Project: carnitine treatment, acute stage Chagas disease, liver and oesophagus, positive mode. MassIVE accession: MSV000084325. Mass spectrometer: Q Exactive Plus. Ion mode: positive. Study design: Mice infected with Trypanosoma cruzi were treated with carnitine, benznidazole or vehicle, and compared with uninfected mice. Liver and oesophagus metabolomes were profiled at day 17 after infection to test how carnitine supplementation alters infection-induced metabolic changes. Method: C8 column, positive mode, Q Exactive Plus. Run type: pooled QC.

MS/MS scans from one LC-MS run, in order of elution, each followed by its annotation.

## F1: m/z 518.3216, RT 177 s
55.055:6 57.071:10[C4H9+] 60.081:9[C3H10N+] 67.055:6[C5H7+] 69.071:6[C5H9+] 71.086:6[C5H11+] 86.097:43[C5H12N+] 93.070:4[C7H9+] 95.086:8[C7H11+] 104.107:100[C5H14NO+] 113.000:14 125.000:9 146.981:16[C2H5NaO4P+] 169.025:16 184.073:46 313.272:7 459.247:27 518.322:25[precursor]
Assignment: Tentative: LPC 16:0 (C24H50NO7P, [M+Na]+). Class: lysophosphatidylcholine.

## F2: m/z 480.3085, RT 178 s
55.055:17[C4H7+] 57.034:9[C3H5O+] 57.071:12[C4H9+] 62.061:12[C2H8NO+] 67.055:17[C5H7+] 69.070:24[C5H9+] 81.070:20[C6H9+] 83.086:15[C6H11+] 86.097:10 95.086:19[C7H11+] 97.101:8[C7H13+] 104.107:10 109.101:8[C8H13+] 337.274:9[C21H37O3+] 338.276:16 339.288:100 340.292:21 341.303:9
Assignment: Fragments are those of a lysophosphatidylethanolamine. Mass fits LPE 18:1, C23H46NO7P, as [M+H]+.

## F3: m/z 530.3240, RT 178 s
55.055:13[C4H7+] 57.034:10[C3H5O+] 57.071:10[C4H9+] 67.055:39[C5H7+] 69.070:15[C5H9+] 79.055:24[C6H7+] 81.070:35[C6H9+] 88.040:9[C3H6NO2+] 91.055:29[C7H7+] 93.070:26[C7H9+] 95.086:22[C7H11+] 105.070:15[C8H9+] 107.086:8[C8H11+] 119.085:10[C9H11+] 121.101:8[C9H13+] 388.292:21 389.304:100 390.307:26
Assignment: Fragments are those of a lysophosphatidylethanolamine. Mass fits LPE 22:4, C27H48NO7P, as [M+H]+.

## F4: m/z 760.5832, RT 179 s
60.081:6[C3H10N+] 71.073:4 86.097:30[C5H12N+] 98.984:3 104.107:2 125.000:21[C2H6O4P+] 184.073:100[C5H15NO4P+] 185.077:5
Assignment: [M+H]+ of PC 34:1, C42H82NO8P (rule-based lipid annotation).

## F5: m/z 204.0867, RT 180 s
60.045:100[C2H6NO+] 69.070:14[C5H9+] 79.055:15[C6H7+] 81.034:18[C5H5O+] 84.045:37[C4H6NO+] 85.029:18[C4H5O2+] 86.097:25[C5H12N+] 91.055:19[C7H7+] 93.070:18[C7H9+] 98.060:14[C5H8NO+] 105.070:21 116.053:16 126.055:42[C6H8NO2+ loss of C2H6O3] 138.055:22[C7H8NO2+ loss of CH6O3] 144.065:24[C6H10NO3+ loss of C2H4O2] 149.023:15 184.133:15 204.086:14[precursor]
Assignment: Composition C8H14NO5+; not identified further. (p = 0.99).
Possible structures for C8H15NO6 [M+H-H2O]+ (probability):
- 0.07 N-Acetyl-glucopyranosylamine, CC(=O)NC1OC(CO)C(O)C(O)C1O
- 0.03 N-acetylglucosamine, CC(=O)NC1C(O)OC(CO)C(O)C1O
- 0.90 something else

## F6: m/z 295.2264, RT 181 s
55.055:48[C4H7+] 57.071:33[C4H9+] 67.055:90[C5H7+] 69.070:52[C5H9+] 71.086:44[C5H11+] 79.055:39[C6H7+] 81.070:100[C6H9+] 83.086:33[C6H11+] 91.055:27[C7H7+] 93.070:53[C7H9+] 95.049:28[C6H7O+] 95.086:68[C7H11+] 97.101:25[C7H13+] 105.070:25[C8H9+] 107.086:35[C8H11+] 109.101:35[C8H13+] 151.111:26[C10H15O+] 277.216:76
Assignment: Composition C18H31O3+; not identified further. (p = 1.00)

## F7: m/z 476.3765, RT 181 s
55.055:4 57.071:15[C4H9+] 67.055:9[C5H7+] 69.070:5[C5H9+] 71.086:10[C5H11+] 79.055:7[C6H7+] 81.034:4[C5H5O+] 81.070:12[C6H9+] 83.086:4[C6H11+] 85.102:4[C6H13+] 86.097:4 95.086:13[C7H11+] 97.101:4[C7H13+] 108.011:8[C2H6NO2S+] 109.101:5[C8H13+] 126.022:100[C2H8NO3S+] 137.059:6[C8H9O2+] 337.272:14
Assignment: Ion C26H54NO4S+, likely [M+H]+ of C26H53NO4S; structure open. Likely class: Fatty Acyls. (p = 0.99).
Possible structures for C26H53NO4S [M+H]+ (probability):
- 0.54 N-tetracosanoyl-taurine, CCCCCCCCCCCCCCCCCCCCCCCC(=O)NCCS(=O)(=O)O
- 0.46 something else

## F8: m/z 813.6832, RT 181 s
57.071:2 60.081:6[C3H10N+] 67.055:2 71.073:3 86.097:29[C5H12N+] 91.054:2 98.984:3 104.107:2 125.000:21[C2H6O4P+] 184.073:100[C5H15NO4P+] 185.077:4 341.304:3 627.533:4 629.546:2
Assignment: Level 3: SM 42:2;O2 | C47H93N2O6P | [M+H]+. Only the total of carbons and double bonds is known.

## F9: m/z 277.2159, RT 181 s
55.055:28[C4H7+] 57.071:27[C4H9+] 67.055:89[C5H7+] 69.070:31[C5H9+] 71.086:23 79.055:52[C6H7+] 81.070:82[C6H9+] 91.055:45[C7H7+] 93.070:79[C7H9+] 95.086:75[C7H11+] 105.070:32[C8H9+] 107.086:36[C8H11+] 109.101:32[C8H13+] 121.101:32[C9H13+] 135.117:27[C10H15+] 149.023:77 219.057:26 277.215:100[precursor]
Assignment: [M+H]+ of C18H28O2. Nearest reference: FA 18:4; the fit is partial. Class: fatty acid. Possibly an in-source product of F6.

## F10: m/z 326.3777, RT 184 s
55.055:1[C4H7+] 57.071:7[C4H9+] 58.066:4[C3H8N+] 67.055:1 69.070:1[C5H9+] 71.086:3[C5H11+] 72.081:2[C4H10N+] 81.070:2 83.086:1[C6H11+] 85.102:1[C6H13+] 93.070:1 95.086:1 97.101:1[C7H13+] 184.205:1 186.221:14[C12H28N+] 187.225:1 293.210:4 326.377:100[precursor]
Assignment: [M]+ of C22H48N: Didecyl-dimethylammonium, CCCCCCCCCC[N+](C)(C)CCCCCCCCCC, or an isomer much like it. Likely class: Organonitrogen compounds. (p = 0.90).
Possible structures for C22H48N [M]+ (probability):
- 0.90 Didecyl-dimethylammonium, CCCCCCCCCC[N+](C)(C)CCCCCCCCCC
- 0.10 something else

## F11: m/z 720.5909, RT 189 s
60.081:6[C3H10N+] 71.074:3 86.097:29[C5H12N+] 98.984:3 104.107:3 125.000:20[C2H6O4P+] 184.073:100[C5H15NO4P+] 185.077:6
Assignment: Level 3: PC O-32:0 | C40H82NO7P | [M+H]+.

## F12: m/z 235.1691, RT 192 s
55.055:24[C4H7+] 57.071:61[C4H9+] 67.055:56[C5H7+] 69.070:27[C5H9+] 71.013:88[C3H3O2+] 79.055:36[C6H7+] 81.034:21[C5H5O+] 81.070:83[C6H9+] 91.055:35[C7H7+] 93.070:38[C7H9+] 95.086:63[C7H11+] 105.070:32[C8H9+] 107.086:22[C8H11+] 109.101:31[C8H13+] 119.086:20[C9H11+] 121.101:23[C9H13+] 179.107:22[C11H15O2+ loss of C4H8] 235.168:100[precursor]
Assignment: Level 4: C15H22O2 | [M+H]+.

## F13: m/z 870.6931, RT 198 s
71.073:3 86.097:29[C5H12N+] 98.984:3 104.107:2 125.000:20[C2H6O4P+] 184.073:100[C5H15NO4P+] 185.077:4
Assignment: phosphatidylcholine; PC 42:2; C50H96NO8P; [M+H]+.

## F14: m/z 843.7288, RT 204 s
60.081:5[C3H10N+] 71.073:3 86.097:28[C5H12N+] 98.984:3 104.107:2 125.000:20[C2H6O4P+] 184.073:100[C5H15NO4P+] 185.077:5
Assignment: [M+H]+ of SM 44:1;O2, C49H99N2O6P (rule-based lipid annotation).

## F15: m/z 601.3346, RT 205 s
55.055:33[C4H7+] 57.071:75[C4H9+] 67.055:100[C5H7+] 69.070:42[C5H9+] 71.086:52[C5H11+] 79.055:37[C6H7+] 81.070:90[C6H9+] 83.086:25[C6H11+] 85.102:25[C6H13+] 91.055:48[C7H7+] 93.070:37[C7H9+] 95.086:77[C7H11+] 98.985:29[H4O4P+] 105.070:26[C8H9+] 109.101:33[C8H13+] 155.010:26[C3H8O5P+] 313.273:38 341.304:91
Assignment: Lipid LPI 18:0 (C27H53O12P, [M+H]+); chains and positions are not fixed. (p = 0.92)

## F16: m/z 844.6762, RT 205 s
60.081:6[C3H10N+] 71.074:3 86.097:30[C5H12N+] 98.984:3 104.107:2 125.000:22[C2H6O4P+] 184.073:100[C5H15NO4P+] 185.077:6
Assignment: [M+H]+ of PC 40:1, C48H94NO8P (rule-based lipid annotation).

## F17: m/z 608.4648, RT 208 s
55.055:4 57.071:9[C4H9+] 60.081:16[C3H10N+] 67.055:7[C5H7+] 71.074:6 71.086:5[C5H11+] 81.070:6[C6H9+] 85.102:4 86.097:49[C5H12N+] 95.086:6[C7H11+] 98.984:4 104.107:77[C5H14NO+] 125.000:29[C2H6O4P+] 184.073:100[C5H15NO4P+] 185.077:6 425.328:6 590.454:4 608.466:23[precursor]
Assignment: Fragments are those of a lysophosphatidylcholine. Mass fits LPC 24:0, C32H66NO7P, as [M+H]+.

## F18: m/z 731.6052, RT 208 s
60.081:6[C3H10N+] 71.073:3 86.097:27[C5H12N+] 98.984:3 104.107:2 125.000:20[C2H6O4P+] 184.073:100[C5H15NO4P+] 185.077:4
Assignment: SM 36:1;O2, C41H83N2O6P, [M+H]+; sphingomyelin by its class-specific fragments.

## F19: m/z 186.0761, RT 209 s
70.066:35[C4H8N+] 84.045:51[C4H6NO+] 85.029:36[C4H5O2+] 86.097:50[C5H12N+ loss of C3O4] 88.022:56 98.060:31[C5H8NO+ loss of C3H4O3] 112.076:55[C6H10NO+ loss of C2H2O3] 114.055:42[C5H8NO2+ loss of C3H4O2] 114.956:48 115.964:33 116.972:78 117.980:50 118.967:32 126.055:87[C6H8NO2+ loss of C2H4O2] 140.070:100[C7H10NO2+ loss of CH2O2] 140.143:63 142.123:37 186.076:39
Assignment: Composition C8H12NO4+; not identified further. (p = 0.99)

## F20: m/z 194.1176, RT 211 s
58.066:26[C3H8N+] 67.055:5[C5H7+] 70.066:5[C4H8N+] 79.055:4[C6H7+] 81.034:5[C5H5O+] 81.070:6[C6H9+] 89.060:7 91.054:5[C7H7+] 95.049:4[C6H7O+ loss of C5H9NO] 98.060:4[C5H8NO+ loss of C6H8O] 105.070:6[C8H9+ loss of C3H7NO2] 107.049:15[C7H7O+ loss of C4H9NO] 120.081:16[C8H10N+ loss of C3H6O2] 135.044:89[C8H7O2+ loss of C3H9N] 136.048:8 148.075:7[C9H10NO+ loss of C2H6O] 153.040:5 194.117:100[precursor]
Assignment: Composition C11H16NO2+; not identified further. (p = 1.00)

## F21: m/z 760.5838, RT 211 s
60.081:6[C3H10N+] 71.073:3 86.097:29[C5H12N+] 98.984:4 104.107:2 125.000:21[C2H6O4P+] 184.073:100[C5H15NO4P+] 185.077:4
Assignment: Fragments are those of a phosphatidylcholine. Mass fits PC 34:1, C42H82NO8P, as [M+H]+.

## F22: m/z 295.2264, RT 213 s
55.055:42[C4H7+] 57.071:39[C4H9+] 59.050:43[C3H7O+] 67.055:89[C5H7+] 69.070:60[C5H9+] 71.086:29[C5H11+] 79.055:35[C6H7+] 81.070:100[C6H9+] 83.086:33[C6H11+] 91.055:27[C7H7+] 93.070:44[C7H9+] 95.086:67[C7H11+] 105.070:27[C8H9+] 107.086:33[C8H11+] 109.101:39[C8H13+] 121.101:22[C9H13+] 135.117:28[C10H15+] 277.216:47[C18H29O2+ loss of H2O]
Assignment: Composition C18H31O3+; not identified further. (p = 1.00)

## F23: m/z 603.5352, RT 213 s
55.055:32[C4H7+] 57.071:58[C4H9+] 67.055:98[C5H7+] 69.070:37[C5H9+] 71.086:39[C5H11+] 79.055:27[C6H7+] 81.070:92[C6H9+] 83.086:30[C6H11+] 85.102:21[C6H13+] 91.055:13[C7H7+] 93.070:30[C7H9+] 95.086:88[C7H11+] 97.101:18[C7H13+] 109.101:33[C8H13+] 121.101:14[C9H13+] 123.117:14[C9H15+] 264.267:18 603.533:100[precursor]
Assignment: Composition C39H71O4+; not identified further. Likely class: Glycerolipids. (p = 0.93)

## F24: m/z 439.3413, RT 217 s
55.019:3 55.055:3 57.071:40[C4H9+] 67.055:12[C5H7+] 69.070:8[C5H9+] 71.050:100[C4H7O+] 71.086:23[C5H11+] 81.070:15[C6H9+] 83.086:8[C6H11+] 85.102:13[C6H13+] 95.086:17[C7H11+] 97.101:10[C7H13+] 99.044:26[C5H7O2+] 109.102:11[C8H13+] 184.073:8 267.267:4 395.315:9 439.341:86[precursor]
Assignment: Composition C26H47O5+; not identified further. (p = 0.97)

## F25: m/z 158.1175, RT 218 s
56.050:35[C3H6N+] 57.071:8[C4H9+] 69.070:27[C5H9+ loss of C3H7NO2] 70.066:26[C4H8N+ loss of C4H8O2] 72.081:55[C4H10N+ loss of C4H6O2] 84.081:9[C5H10N+ loss of C3H6O2] 86.097:61[C5H12N+ loss of C3H4O2] 102.055:21[C4H8NO2+ loss of C4H8] 102.092:14[C5H12NO+ loss of C3H4O] 112.076:18[C6H10NO+ loss of C2H6O] 112.112:100[C7H14N+ loss of CH2O2] 113.116:7 114.091:11[C6H12NO+ loss of C2H4O] 115.964:9 116.071:13[C5H10NO2+ loss of C3H6] 118.086:11[C5H12NO2+ loss of C3H4] 130.122:7[C7H16NO+ loss of CO] 158.117:32[precursor]
Assignment: Ion C8H16NO2+, likely [M+H]+ of C8H15NO2; structure open. (p = 0.85).
Possible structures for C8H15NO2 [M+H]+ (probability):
- 0.13 2-(ethenylamino)-4-methylpentanoic acid, C=CNC(CC(C)C)C(=O)O
- 0.04 2-methyl-4-(2-methylpropyl)-1,3-oxazolidin-5-one, CC(C)CC1NC(C)OC1=O
- 0.83 something else

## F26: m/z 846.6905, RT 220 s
60.081:6[C3H10N+] 71.073:3 81.070:2 86.097:29[C5H12N+] 87.100:2 95.086:2 98.984:3 104.107:2 125.000:20[C2H6O4P+] 184.073:100[C5H15NO4P+] 185.077:10 575.503:2
Assignment: Ion C48H97NO8P+, likely [M+H]+ of C48H96NO8P; structure open. Likely class: Glycerophospholipids. (p = 0.99)

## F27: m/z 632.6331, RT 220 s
55.055:5[C4H7+] 56.050:6[C3H6N+] 57.071:4[C4H9+] 67.055:11[C5H7+] 69.070:6[C5H9+] 79.055:6[C6H7+] 81.070:9[C6H9+] 82.066:25[C5H8N+] 93.070:5[C7H9+] 95.086:8[C7H11+] 96.081:5[C6H10N+] 184.073:5 252.268:9 264.268:100 265.271:20 282.278:10 292.299:17 632.633:8[precursor]
Assignment: Level 3: Cer 18:1;O2/24:0 | C42H83NO3 | [M+H-H2O]+. Double-bond positions are not determined.

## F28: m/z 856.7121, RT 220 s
60.081:5[C3H10N+] 67.055:2 71.073:3 81.070:2 86.097:27[C5H12N+] 98.984:3 104.107:3 125.000:19[C2H6O4P+] 184.073:100[C5H15NO4P+] 185.077:5 292.298:2
Assignment: Level 3: PC O-42:2 | C50H98NO7P | [M+H]+.

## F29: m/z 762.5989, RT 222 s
60.081:5[C3H10N+] 71.073:3 86.097:28[C5H12N+] 87.100:2 98.984:3 125.000:21[C2H6O4P+] 184.073:100[C5H15NO4P+] 185.077:7
Assignment: [M+H]+ of PC 34:0, C42H84NO8P (rule-based lipid annotation).
